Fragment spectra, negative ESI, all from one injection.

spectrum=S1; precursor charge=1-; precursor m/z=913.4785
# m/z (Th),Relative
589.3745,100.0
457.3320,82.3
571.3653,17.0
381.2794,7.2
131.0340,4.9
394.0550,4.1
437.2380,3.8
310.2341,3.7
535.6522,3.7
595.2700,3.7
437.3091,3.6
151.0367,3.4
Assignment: The ion is C46H73O18-. Confidence 0.91.
Possible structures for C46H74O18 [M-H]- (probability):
- 0.20 CC1(O)CCC2(C(=O)O)CCC3(C)C(=CCC4C5(C)CCC(OC6OCC(OC7OC(CO)C(O)C(O)C7O)C(O)C6OC6OC(CO)C(O)C(O)C6O)C(C)(C)C5CCC43C)C2C1
- 0.80 none of these

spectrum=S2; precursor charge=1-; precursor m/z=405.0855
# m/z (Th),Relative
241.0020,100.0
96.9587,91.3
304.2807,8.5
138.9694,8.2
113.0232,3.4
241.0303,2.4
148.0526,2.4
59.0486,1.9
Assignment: Likely formula C16H22O10S ([M-H]-, ion C16H21O10S-). Confidence 1.00.
Possible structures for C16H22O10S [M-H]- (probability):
- 0.12 C=CCc1ccc(OC2OC(COS(=O)(=O)O)C(O)C(O)C2O)c(OC)c1 (in silico)
- 0.88 none of these

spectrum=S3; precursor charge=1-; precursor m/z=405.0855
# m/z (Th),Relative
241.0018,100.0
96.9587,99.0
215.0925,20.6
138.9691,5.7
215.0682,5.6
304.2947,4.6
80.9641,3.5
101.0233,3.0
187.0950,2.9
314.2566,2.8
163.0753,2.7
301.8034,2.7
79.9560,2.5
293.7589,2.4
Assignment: Likely formula C16H22O10S ([M-H]-, ion C16H21O10S-). Confidence 0.98.
Possible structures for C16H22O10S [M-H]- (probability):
- 0.12 C=CCc1ccc(OC2OC(COS(=O)(=O)O)C(O)C(O)C2O)c(OC)c1 (in silico)
- 0.88 none of these

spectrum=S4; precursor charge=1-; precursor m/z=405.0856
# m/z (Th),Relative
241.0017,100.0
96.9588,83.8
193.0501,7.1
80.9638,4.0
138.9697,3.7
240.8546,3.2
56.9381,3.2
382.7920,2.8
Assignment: Likely formula C16H22O10S ([M-H]-, ion C16H21O10S-). Confidence 0.99.
Possible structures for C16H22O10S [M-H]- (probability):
- 0.12 C=CCc1ccc(OC2OC(COS(=O)(=O)O)C(O)C(O)C2O)c(OC)c1 (in silico)
- 0.88 none of these

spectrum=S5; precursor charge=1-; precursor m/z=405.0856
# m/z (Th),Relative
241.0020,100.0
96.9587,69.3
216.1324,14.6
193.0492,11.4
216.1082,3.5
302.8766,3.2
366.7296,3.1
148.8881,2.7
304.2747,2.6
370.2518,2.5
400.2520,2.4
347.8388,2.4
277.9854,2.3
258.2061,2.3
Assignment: Likely formula C16H22O10S ([M-H]-, ion C16H21O10S-). Confidence 0.98.
Possible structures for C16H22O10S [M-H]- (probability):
- 0.12 C=CCc1ccc(OC2OC(COS(=O)(=O)O)C(O)C(O)C2O)c(OC)c1 (in silico)
- 0.88 none of these

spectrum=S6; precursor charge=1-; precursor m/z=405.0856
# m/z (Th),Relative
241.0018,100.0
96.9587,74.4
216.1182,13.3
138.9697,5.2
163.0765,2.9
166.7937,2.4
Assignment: Likely formula C16H22O10S ([M-H]-, ion C16H21O10S-). Confidence 0.99.
Possible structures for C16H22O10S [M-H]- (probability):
- 0.12 C=CCc1ccc(OC2OC(COS(=O)(=O)O)C(O)C(O)C2O)c(OC)c1 (in silico)
- 0.88 none of these

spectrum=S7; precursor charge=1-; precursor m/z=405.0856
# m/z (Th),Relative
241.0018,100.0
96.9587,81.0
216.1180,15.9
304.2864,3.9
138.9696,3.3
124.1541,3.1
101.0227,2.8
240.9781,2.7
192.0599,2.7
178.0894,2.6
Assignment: Likely formula C16H22O10S ([M-H]-, ion C16H21O10S-). Confidence 0.98.
Possible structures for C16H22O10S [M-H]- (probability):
- 0.12 C=CCc1ccc(OC2OC(COS(=O)(=O)O)C(O)C(O)C2O)c(OC)c1 (in silico)
- 0.88 none of these

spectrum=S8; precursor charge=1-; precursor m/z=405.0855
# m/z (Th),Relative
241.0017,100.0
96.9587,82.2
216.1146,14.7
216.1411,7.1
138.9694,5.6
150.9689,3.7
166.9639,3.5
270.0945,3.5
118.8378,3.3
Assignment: Likely formula C16H22O10S ([M-H]-, ion C16H21O10S-). Confidence 0.98.
Possible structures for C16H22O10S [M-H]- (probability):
- 0.12 C=CCc1ccc(OC2OC(COS(=O)(=O)O)C(O)C(O)C2O)c(OC)c1 (in silico)
- 0.88 none of these

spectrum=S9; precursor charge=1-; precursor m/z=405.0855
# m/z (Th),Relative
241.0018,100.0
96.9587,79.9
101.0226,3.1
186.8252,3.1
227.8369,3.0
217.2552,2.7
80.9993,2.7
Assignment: Likely formula C16H22O10S ([M-H]-, ion C16H21O10S-). Confidence 0.99.
Possible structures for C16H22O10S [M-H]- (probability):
- 0.12 C=CCc1ccc(OC2OC(COS(=O)(=O)O)C(O)C(O)C2O)c(OC)c1 (in silico)
- 0.88 none of these

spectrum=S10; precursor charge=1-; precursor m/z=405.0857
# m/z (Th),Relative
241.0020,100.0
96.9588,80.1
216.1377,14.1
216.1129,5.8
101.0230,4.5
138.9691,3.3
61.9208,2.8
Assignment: Likely formula C16H22O10S ([M-H]-, ion C16H21O10S-). Confidence 0.99.
Possible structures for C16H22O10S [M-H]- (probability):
- 0.12 C=CCc1ccc(OC2OC(COS(=O)(=O)O)C(O)C(O)C2O)c(OC)c1 (in silico)
- 0.88 none of these

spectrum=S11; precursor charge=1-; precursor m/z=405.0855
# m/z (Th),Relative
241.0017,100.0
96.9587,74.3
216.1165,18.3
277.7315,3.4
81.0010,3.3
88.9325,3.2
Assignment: Likely formula C16H22O10S ([M-H]-, ion C16H21O10S-). Confidence 0.98.
Possible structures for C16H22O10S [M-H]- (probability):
- 0.12 C=CCc1ccc(OC2OC(COS(=O)(=O)O)C(O)C(O)C2O)c(OC)c1 (in silico)
- 0.88 none of these

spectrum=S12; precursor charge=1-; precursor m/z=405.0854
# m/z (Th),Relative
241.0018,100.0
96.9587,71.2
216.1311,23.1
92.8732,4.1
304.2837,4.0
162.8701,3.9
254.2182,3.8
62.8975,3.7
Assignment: Likely formula C16H22O10S ([M-H]-, ion C16H21O10S-). Confidence 0.98.
Possible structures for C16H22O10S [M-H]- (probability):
- 0.12 C=CCc1ccc(OC2OC(COS(=O)(=O)O)C(O)C(O)C2O)c(OC)c1 (in silico)
- 0.88 none of these

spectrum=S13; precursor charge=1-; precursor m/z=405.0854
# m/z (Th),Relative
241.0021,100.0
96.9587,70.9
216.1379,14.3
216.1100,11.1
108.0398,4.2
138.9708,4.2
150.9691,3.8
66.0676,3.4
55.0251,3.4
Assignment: Likely formula C16H22O10S ([M-H]-, ion C16H21O10S-). Confidence 0.98.
Possible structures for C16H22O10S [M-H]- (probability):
- 0.12 C=CCc1ccc(OC2OC(COS(=O)(=O)O)C(O)C(O)C2O)c(OC)c1 (in silico)
- 0.88 none of these

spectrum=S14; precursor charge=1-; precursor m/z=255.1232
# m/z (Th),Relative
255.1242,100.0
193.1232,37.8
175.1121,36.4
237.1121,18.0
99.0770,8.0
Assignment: The ion is C13H19O5-. Confidence 0.99.

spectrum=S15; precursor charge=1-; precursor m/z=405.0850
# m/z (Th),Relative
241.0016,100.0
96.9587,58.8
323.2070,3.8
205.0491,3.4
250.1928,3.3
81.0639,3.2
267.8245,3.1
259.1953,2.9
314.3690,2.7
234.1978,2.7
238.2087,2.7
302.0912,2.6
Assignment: Likely formula C16H22O10S ([M-H]-, ion C16H21O10S-). Confidence 0.98.
Possible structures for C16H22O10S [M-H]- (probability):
- 0.12 C=CCc1ccc(OC2OC(COS(=O)(=O)O)C(O)C(O)C2O)c(OC)c1 (in silico)
- 0.88 none of these

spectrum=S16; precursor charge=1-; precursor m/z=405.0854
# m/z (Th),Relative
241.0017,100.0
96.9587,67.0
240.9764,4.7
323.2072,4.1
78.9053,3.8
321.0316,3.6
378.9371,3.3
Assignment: Likely formula C16H22O10S ([M-H]-, ion C16H21O10S-). Confidence 0.99.
Possible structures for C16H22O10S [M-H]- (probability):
- 0.12 C=CCc1ccc(OC2OC(COS(=O)(=O)O)C(O)C(O)C2O)c(OC)c1 (in silico)
- 0.88 none of these

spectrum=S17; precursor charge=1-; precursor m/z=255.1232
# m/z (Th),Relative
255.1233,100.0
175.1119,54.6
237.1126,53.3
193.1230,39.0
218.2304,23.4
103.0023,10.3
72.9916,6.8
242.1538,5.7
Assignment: The ion is C13H19O5-. Confidence 0.99.

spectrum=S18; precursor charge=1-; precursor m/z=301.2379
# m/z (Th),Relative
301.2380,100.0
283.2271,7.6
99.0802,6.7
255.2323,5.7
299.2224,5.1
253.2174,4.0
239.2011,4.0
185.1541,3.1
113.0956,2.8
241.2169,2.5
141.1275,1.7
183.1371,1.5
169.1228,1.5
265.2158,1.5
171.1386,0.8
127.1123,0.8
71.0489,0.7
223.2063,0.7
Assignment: The ion is C17H33O4-. Class: Fatty Acyls. Confidence 1.00.

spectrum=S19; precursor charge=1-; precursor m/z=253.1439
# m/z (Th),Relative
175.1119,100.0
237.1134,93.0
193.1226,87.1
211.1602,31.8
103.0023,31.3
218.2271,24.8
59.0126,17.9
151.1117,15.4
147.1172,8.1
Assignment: The ion is C14H21O4-. Confidence 0.99.

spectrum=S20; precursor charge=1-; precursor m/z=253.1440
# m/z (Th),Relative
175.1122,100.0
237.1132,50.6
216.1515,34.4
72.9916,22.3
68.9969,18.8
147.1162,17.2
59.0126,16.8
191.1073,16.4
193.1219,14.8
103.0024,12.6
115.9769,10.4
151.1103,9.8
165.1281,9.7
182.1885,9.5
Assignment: The ion is C14H21O4-. Confidence 0.99.
